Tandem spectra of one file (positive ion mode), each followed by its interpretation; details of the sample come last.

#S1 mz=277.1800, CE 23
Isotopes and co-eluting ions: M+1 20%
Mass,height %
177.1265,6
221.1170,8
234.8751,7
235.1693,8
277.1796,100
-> The ion is C17H25O3+. Estimated probability 0.98. RT = 15 s.
Peak formulas, by exact mass: 177.1265 C12H17O+; 221.1170 C13H17O3+ (loss of C4H8); 235.1693 C15H23O2+ (loss of C2H2O); 277.1796 C17H25O3+ (precursor)

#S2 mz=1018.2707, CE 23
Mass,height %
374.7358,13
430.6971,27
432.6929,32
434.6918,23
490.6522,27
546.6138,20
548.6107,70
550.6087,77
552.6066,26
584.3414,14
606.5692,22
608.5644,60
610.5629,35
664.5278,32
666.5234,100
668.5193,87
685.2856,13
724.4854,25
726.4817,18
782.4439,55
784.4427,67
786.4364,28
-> Not annotated. RT = 92 s

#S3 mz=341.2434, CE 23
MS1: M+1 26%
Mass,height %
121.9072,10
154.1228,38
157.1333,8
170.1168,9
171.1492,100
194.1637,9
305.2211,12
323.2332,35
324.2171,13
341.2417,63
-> Ion C18H33N2O4+, likely [M+H]+ of C18H32N2O4; structure open. Estimated probability 0.93. RT = 92 s.
Peak formulas, by exact mass: 154.1228 C9H16NO+; 157.1333 C8H17N2O+; 170.1168 C9H16NO2+; 171.1492 C9H19N2O+; 323.2332 C18H31N2O3+ (loss of H2O); 324.2171 C18H30NO4+ (loss of NH3); 341.2417 C18H33N2O4+ (precursor)

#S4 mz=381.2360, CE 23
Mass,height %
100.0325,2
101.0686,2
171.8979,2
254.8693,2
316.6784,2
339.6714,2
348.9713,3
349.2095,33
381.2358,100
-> Unassigned. RT = 95 s

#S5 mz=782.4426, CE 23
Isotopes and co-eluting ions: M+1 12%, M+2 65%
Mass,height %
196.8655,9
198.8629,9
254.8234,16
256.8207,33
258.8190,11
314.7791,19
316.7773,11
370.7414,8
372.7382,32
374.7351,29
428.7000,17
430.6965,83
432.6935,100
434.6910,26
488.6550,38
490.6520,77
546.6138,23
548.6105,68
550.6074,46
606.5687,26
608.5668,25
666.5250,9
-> Unknown. RT = 96 s

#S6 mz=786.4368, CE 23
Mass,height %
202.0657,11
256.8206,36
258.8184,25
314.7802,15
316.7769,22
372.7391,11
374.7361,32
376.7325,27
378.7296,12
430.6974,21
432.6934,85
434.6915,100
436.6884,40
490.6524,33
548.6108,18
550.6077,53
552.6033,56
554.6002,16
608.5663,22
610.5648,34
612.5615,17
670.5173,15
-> Unassigned. RT = 107 s

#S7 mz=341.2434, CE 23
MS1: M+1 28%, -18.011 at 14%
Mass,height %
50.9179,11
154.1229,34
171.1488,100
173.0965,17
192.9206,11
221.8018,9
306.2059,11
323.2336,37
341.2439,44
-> Ion C18H33N2O4+, likely [M+H]+ of C18H32N2O4; structure open. Estimated probability 0.70. RT = 113 s.
Peak formulas, by exact mass: 154.1229 C9H16NO+; 171.1488 C9H19N2O+; 173.0965 C12H13O+; 306.2059 C18H28NO3+ (loss of H2O + NH3); 323.2336 C18H31N2O3+ (loss of H2O); 341.2439 C18H33N2O4+ (precursor)

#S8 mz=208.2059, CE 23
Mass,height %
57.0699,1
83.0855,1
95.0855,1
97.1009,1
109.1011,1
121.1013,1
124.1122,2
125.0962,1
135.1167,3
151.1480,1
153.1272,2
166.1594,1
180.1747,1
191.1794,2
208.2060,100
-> Ion C14H26N+, likely [M+H]+ of C14H25N; structure open. Estimated probability 0.84. RT = 128 s.
Peak formulas, by exact mass: 57.0699 C4H9+; 83.0855 C6H11+; 95.0855 C7H11+; 97.1009 C7H13+; 109.1011 C8H13+ (loss of C6H13N); 121.1013 C9H13+ (loss of C5H13N); 124.1122 C8H14N+ (loss of C6H12); 135.1167 C10H15+ (loss of C4H11N); 151.1480 C11H19+ (loss of C3H7N); 166.1594 C11H20N+ (loss of C3H6); 180.1747 C12H22N+ (loss of C2H4); 191.1794 C14H23+ (loss of NH3); 208.2060 C14H26N+ (precursor)
Possible structures for C14H25N [M+H]+ (probability): 0.10 tetradec-7-enenitrile, CCCCCCC=CCCCCCC#N; 0.90 something else

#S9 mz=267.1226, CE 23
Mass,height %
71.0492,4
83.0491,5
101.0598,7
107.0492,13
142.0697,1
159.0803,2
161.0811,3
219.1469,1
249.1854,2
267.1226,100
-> The ion is C14H19O5+. Estimated probability 0.99. RT = 131 s.
Peak formulas, by exact mass: 71.0492 C4H7O+; 83.0491 C5H7O+; 101.0598 C5H9O2+; 107.0492 C7H7O+; 159.0803 C11H11O+; 161.0811 C7H13O4+; 267.1226 C14H19O5+ (precursor)

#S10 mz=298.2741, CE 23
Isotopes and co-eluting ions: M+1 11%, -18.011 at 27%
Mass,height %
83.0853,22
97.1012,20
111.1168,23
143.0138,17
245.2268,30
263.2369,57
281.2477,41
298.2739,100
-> The ion is C18H36NO2+. Estimated probability 1.00. RT = 132 s.
Peak formulas, by exact mass: 83.0853 C6H11+; 97.1012 C7H13+; 111.1168 C8H15+; 245.2268 C18H29+ (loss of 2 H2O + NH3); 263.2369 C18H31O+ (loss of H2O + NH3); 281.2477 C18H33O2+ (loss of NH3); 298.2739 C18H36NO2+ (precursor)

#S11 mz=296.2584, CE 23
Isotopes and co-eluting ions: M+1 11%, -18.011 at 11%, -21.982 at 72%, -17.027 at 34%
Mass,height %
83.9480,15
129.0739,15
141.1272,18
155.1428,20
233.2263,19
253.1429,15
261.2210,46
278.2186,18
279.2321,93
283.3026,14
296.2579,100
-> The ion is C18H34NO2+. Estimated probability 0.95. RT = 133 s.
Peak formulas, by exact mass: 141.1272 C9H17O+; 155.1428 C10H19O+; 233.2263 C17H29+ (loss of CH5NO2); 261.2210 C18H29O+ (loss of H2O + NH3); 279.2321 C18H31O2+ (loss of NH3); 296.2579 C18H34NO2+ (precursor)

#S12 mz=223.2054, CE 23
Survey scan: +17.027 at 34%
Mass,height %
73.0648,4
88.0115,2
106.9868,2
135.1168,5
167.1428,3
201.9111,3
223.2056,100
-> The ion is C15H27O+. Estimated probability 0.96. RT = 133 s.
Peak formulas, by exact mass: 73.0648 C4H9O+; 135.1168 C10H15+ (loss of C5H12O); 167.1428 C11H19O+ (loss of C4H8); 223.2056 C15H27O+ (precursor)
Possible structures for C15H26O [M+H]+ (probability): 0.14 Agarospirol, CC1=CCCC(C)C12CCC(C(C)(C)O)C2; 0.86 something else

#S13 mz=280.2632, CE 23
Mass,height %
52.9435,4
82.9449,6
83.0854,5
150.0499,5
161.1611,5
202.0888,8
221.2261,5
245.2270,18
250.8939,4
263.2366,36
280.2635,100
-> The ion is C18H34NO+. Estimated probability 0.99. RT = 134 s.
Peak formulas, by exact mass: 83.0854 C6H11+; 221.2261 C16H29+ (loss of C2H5NO); 245.2270 C18H29+ (loss of H2O + NH3); 263.2366 C18H31O+ (loss of NH3); 280.2635 C18H34NO+ (precursor)

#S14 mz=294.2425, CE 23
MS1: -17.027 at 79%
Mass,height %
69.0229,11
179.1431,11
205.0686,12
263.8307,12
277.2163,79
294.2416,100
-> The ion is C18H32NO2+. Estimated probability 0.94. RT = 134 s.
Peak formulas, by exact mass: 179.1431 C12H19O+; 277.2163 C18H29O2+ (loss of NH3); 294.2416 C18H32NO2+ (precursor)

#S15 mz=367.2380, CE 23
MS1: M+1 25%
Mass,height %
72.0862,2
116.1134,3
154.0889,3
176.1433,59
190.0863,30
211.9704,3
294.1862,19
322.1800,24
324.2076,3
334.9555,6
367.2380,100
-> Best structure, with high confidence: 2-Benzyl-2-dimethylamino-1-(4-morpholinophenyl)-1-butanone, CCC(Cc1ccccc1)(C(=O)c1ccc(N2CCOCC2)cc1)N(C)C (C23H30N2O2, [M+H]+). Estimated probability 0.92. RT = 138 s.
Peak formulas, by exact mass: 176.1433 C12H18N+; 190.0863 C11H12NO2+; 322.1800 C21H24NO2+ (loss of C2H7N); 367.2380 C23H31N2O2+ (precursor)
Possible structures for C23H30N2O2 [M+H]+ (probability): 0.92 2-Benzyl-2-dimethylamino-1-(4-morpholinophenyl)-1-butanone, CCC(Cc1ccccc1)(C(=O)c1ccc(N2CCOCC2)cc1)N(C)C; 0.08 something else

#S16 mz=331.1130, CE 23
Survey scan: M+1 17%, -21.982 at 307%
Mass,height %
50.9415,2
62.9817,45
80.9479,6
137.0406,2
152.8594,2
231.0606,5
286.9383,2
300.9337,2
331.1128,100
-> Not annotated. RT = 143 s

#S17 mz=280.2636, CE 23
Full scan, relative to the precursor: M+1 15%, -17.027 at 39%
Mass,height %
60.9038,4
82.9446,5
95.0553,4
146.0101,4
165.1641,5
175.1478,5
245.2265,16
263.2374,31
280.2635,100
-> The ion is C18H34NO+. Estimated probability 1.00. RT = 145 s.
Peak formulas, by exact mass: 165.1641 C12H21+; 245.2265 C18H29+ (loss of H2O + NH3); 263.2374 C18H31O+ (loss of NH3); 280.2635 C18H34NO+ (precursor)

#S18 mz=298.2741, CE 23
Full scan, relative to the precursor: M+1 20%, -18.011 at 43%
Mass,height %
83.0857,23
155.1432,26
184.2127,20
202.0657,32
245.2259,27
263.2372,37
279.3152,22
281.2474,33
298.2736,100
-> The ion is C18H36NO2+. Estimated probability 0.95. RT = 154 s.
Peak formulas, by exact mass: 83.0857 C6H11+; 155.1432 C10H19O+; 245.2259 C18H29+ (loss of 2 H2O + NH3); 263.2372 C18H31O+ (loss of H2O + NH3); 281.2474 C18H33O2+ (loss of NH3); 298.2736 C18H36NO2+ (precursor)

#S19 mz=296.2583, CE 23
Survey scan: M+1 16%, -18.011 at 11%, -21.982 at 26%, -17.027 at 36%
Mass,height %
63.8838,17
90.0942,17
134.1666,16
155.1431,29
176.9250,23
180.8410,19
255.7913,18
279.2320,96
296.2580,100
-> The ion is C18H34NO2+. Estimated probability 0.94. RT = 154 s.
Peak formulas, by exact mass: 155.1431 C10H19O+; 279.2320 C18H31O2+ (loss of NH3); 296.2580 C18H34NO2+ (precursor)
Possible structures for C18H30O2 [M+NH4]+ (probability): 0.11 2-methoxy-4-undecylphenol, CCCCCCCCCCCc1ccc(O)c(OC)c1; 0.89 something else

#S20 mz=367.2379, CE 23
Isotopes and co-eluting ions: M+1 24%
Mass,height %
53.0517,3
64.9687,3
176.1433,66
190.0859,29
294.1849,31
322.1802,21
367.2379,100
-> Best structure, with high confidence: 2-Benzyl-2-dimethylamino-1-(4-morpholinophenyl)-1-butanone, CCC(Cc1ccccc1)(C(=O)c1ccc(N2CCOCC2)cc1)N(C)C (C23H30N2O2, [M+H]+). Estimated probability 0.93. RT = 159 s.
Peak formulas, by exact mass: 176.1433 C12H18N+; 190.0859 C11H12NO2+; 294.1849 C20H24NO+ (loss of C3H7NO); 322.1802 C21H24NO2+ (loss of C2H7N); 367.2379 C23H31N2O2+ (precursor)
Possible structures for C23H30N2O2 [M+H]+ (probability): 0.93 2-Benzyl-2-dimethylamino-1-(4-morpholinophenyl)-1-butanone, CCC(Cc1ccccc1)(C(=O)c1ccc(N2CCOCC2)cc1)N(C)C; 0.07 something else

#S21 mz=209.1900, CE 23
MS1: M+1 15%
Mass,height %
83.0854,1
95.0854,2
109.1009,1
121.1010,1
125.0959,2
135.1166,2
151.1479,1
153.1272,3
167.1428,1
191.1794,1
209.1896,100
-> The ion is C14H25O+. Estimated probability 1.00. RT = 165 s.
Peak formulas, by exact mass: 83.0854 C6H11+; 95.0854 C7H11+; 109.1009 C8H13+; 121.1010 C9H13+ (loss of C5H12O); 125.0959 C8H13O+ (loss of C6H12); 135.1166 C10H15+ (loss of C4H10O); 151.1479 C11H19+ (loss of C3H6O); 153.1272 C10H17O+ (loss of C4H8); 167.1428 C11H19O+ (loss of C3H6); 191.1794 C14H23+ (loss of H2O); 209.1896 C14H25O+ (precursor)
Possible structures (probability): 0.30 2,4,7,9-Tetramethyl-5-decyne-4,7-diol, CC(C)CC(C)(O)C#CC(C)(O)CC(C)C as [M+H-H2O]+; 0.06 1,3a,7,7,7a-pentamethyl-3,4,5,6-tetrahydro-1H-inden-2-one, CC1C(=O)CC2(C)CCCC(C)(C)C12C as [M+H]+; 0.03 2-hexyl-4,4-dimethylcyclohex-2-en-1-one, CCCCCCC1=CC(C)(C)CCC1=O as [M+H]+; 0.03 3-hexyl-5,5-dimethylcyclohex-2-en-1-one, CCCCCCC1=CC(=O)CC(C)(C)C1 as [M+H]+; 0.58 something else

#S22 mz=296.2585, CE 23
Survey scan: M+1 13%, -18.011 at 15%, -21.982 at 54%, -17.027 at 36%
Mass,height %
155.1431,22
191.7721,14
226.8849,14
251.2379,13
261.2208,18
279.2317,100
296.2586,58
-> The ion is C18H34NO2+. Estimated probability 0.97. RT = 165 s.
Peak formulas, by exact mass: 155.1431 C10H19O+; 261.2208 C18H29O+ (loss of H2O + NH3); 279.2317 C18H31O2+ (loss of NH3); 296.2586 C18H34NO2+ (precursor)

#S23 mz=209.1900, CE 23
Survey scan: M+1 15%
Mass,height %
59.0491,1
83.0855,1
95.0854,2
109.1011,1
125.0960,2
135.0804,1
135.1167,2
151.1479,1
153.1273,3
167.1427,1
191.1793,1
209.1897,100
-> The ion is C14H25O+. Estimated probability 1.00. RT = 176 s.
Peak formulas, by exact mass: 59.0491 C3H7O+; 83.0855 C6H11+; 95.0854 C7H11+; 109.1011 C8H13+; 125.0960 C8H13O+ (loss of C6H12); 135.1167 C10H15+ (loss of C4H10O); 151.1479 C11H19+ (loss of C3H6O); 153.1273 C10H17O+ (loss of C4H8); 167.1427 C11H19O+ (loss of C3H6); 191.1793 C14H23+ (loss of H2O); 209.1897 C14H25O+ (precursor)

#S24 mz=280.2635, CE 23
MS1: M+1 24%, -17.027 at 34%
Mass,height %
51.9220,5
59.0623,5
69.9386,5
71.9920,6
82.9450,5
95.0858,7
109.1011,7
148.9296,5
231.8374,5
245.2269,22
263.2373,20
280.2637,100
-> The ion is C18H34NO+. Likely class: Fatty Acyls. Estimated probability 1.00. RT = 177 s.
Peak formulas, by exact mass: 95.0858 C7H11+; 109.1011 C8H13+; 245.2269 C18H29+ (loss of H2O + NH3); 263.2373 C18H31O+ (loss of NH3); 280.2637 C18H34NO+ (precursor)

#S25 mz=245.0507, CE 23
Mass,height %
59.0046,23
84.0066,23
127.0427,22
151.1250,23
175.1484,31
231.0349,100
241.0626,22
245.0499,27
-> Unknown. RT = 180 s

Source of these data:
Organism or sample type: Homo sapiens
Mass spectrometer: Thermo Orbitrap Exploris 240
Sample: treatment: HCMV infection (TB40/E-GFP); strain: HFF-hTERT fibroblasts; time: 72 hours post infection; material: cultured fibroblast cells; chromatography: Reversed phase; Phenomenex Kinetex C18 (100 x 2.1mm,2.6um)
Study: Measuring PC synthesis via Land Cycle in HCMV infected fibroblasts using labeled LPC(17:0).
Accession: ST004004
